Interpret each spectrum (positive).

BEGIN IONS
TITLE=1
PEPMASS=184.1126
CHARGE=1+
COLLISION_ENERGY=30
184.1129 88 C13H14N+ precursor
138.0916 3
113.1075 3
105.0701 100 C8H9+ (loss of C5H5N)
END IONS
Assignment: Likely formula C13H14N ([M]+, ion C13H14N+). Estimated probability 0.98. Retention 2.7 min.
Candidates for C13H14N [M]+, with the chance of each: 18% 1-[(3-methylphenyl)methyl]pyridin-1-ium, Cc1cccc(C[n+]2ccccc2)c1 | 14% 1-(2-phenylethyl)pyridin-1-ium, c1ccc(CC[n+]2ccccc2)cc1 | 8% 1-[(2-methylphenyl)methyl]pyridin-1-ium, Cc1ccccc1C[n+]1ccccc1 | 60% none of these

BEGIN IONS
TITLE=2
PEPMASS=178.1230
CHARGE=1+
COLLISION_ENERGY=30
178.1230 100 C11H16NO+ precursor
135.1044 3 C9H13N+•
121.0888 15 C8H11N+•
120.0809 3 C8H10N+ (loss of C3H6O)
81.0336 4 C5H5O+ (loss of C6H11N)
END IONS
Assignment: Composition C11H16NO+; not identified further. Estimated probability 1.00. Retention 2.8 min.
Candidates, with the chance of each: 30% dimethyl-(2-oxopropyl)-phenylazanium, CC(=O)C[N+](C)(C)c1ccccc1 as [M]+ | 11% CC(=O)c1c(C)c(C)n2c1CCC2 as [M+H]+ | 5% N-(2,4,6-trimethylphenyl)acetamide, CC(=O)Nc1c(C)cc(C)cc1C as [M+H]+ | 54% none of these

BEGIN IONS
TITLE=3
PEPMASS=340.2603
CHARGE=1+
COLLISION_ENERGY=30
340.2600 100 C18H34N3O3+ precursor
323.1601 3
322.2503 55 C18H32N3O2+ (loss of H2O)
226.1923 3 C12H24N3O+ (loss of C6H10O2)
213.1961 25 C12H25N2O+ (loss of C6H9NO2)
210.1509 3
209.1651 2 C12H21N2O+ (loss of C6H13NO2)
196.1701 9 C12H22NO+ (loss of C6H12N2O2)
114.0915 4 C6H12NO+
100.1123 20 C6H14N+
END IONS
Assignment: Likely formula C18H33N3O3 ([M+H]+, ion C18H34N3O3+). Estimated probability 0.90. Retention 2.8 min.
Candidates for C18H33N3O3 [M+H]+, with the chance of each: 17% O=C1CCCCCNC(=O)CCCCC(=O)NCCCCCCN1 (in silico) | 12% O=C1CCCCCNC(=O)CCCCCNC(=O)CCCCCN1 | 71% none of these

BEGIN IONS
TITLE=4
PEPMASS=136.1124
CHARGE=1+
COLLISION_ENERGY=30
136.1124 100 C9H14N+ precursor
121.0887 2 C8H11N+•
108.0808 1 C7H10N+ (loss of C2H4)
107.0732 11 C7H9N+•
END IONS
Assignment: Composition C9H14N+; not identified further. Estimated probability 1.00. Retention 2.8 min.

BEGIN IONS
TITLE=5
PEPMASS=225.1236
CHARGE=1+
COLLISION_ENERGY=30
225.1251 17 C11H17N2O3+ precursor
208.0623 3
207.0781 5
203.1387 3
197.1288 60 C10H17N2O2+ (loss of CO)
155.0815 3
129.0663 38 C5H9N2O2+ (loss of C6H8O)
86.0965 100 C5H12N+ (loss of C6H5NO3)
84.0445 67 C4H6NO+ (loss of C7H11NO2)
69.0700 5 C5H9+ (loss of C6H8N2O3)
END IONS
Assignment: Composition C11H17N2O3+; not identified further. Estimated probability 1.00. Retention 2.8 min.
Candidates, with the chance of each: 14% Pyroglutamylleucine, CC(C)CC(NC(=O)C1CCC(=O)N1)C(=O)O as [M+H-H2O]+ | 13% CC(C)CC1NC(=O)C(CCC(=O)O)NC1=O as [M+H-H2O]+ | 3% CC(C)CC1NC(=O)C2CC(=O)CN2C1=O as [M+H]+ (in silico) | 70% none of these

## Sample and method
Source: Homo sapiens
MS platform: Thermo Q Exactive Plus Orbitrap
Run details: material: jejunum lumen supernatant; method: HILIC, positive mode; time: time point 14; factor: Time point 14
Dataset: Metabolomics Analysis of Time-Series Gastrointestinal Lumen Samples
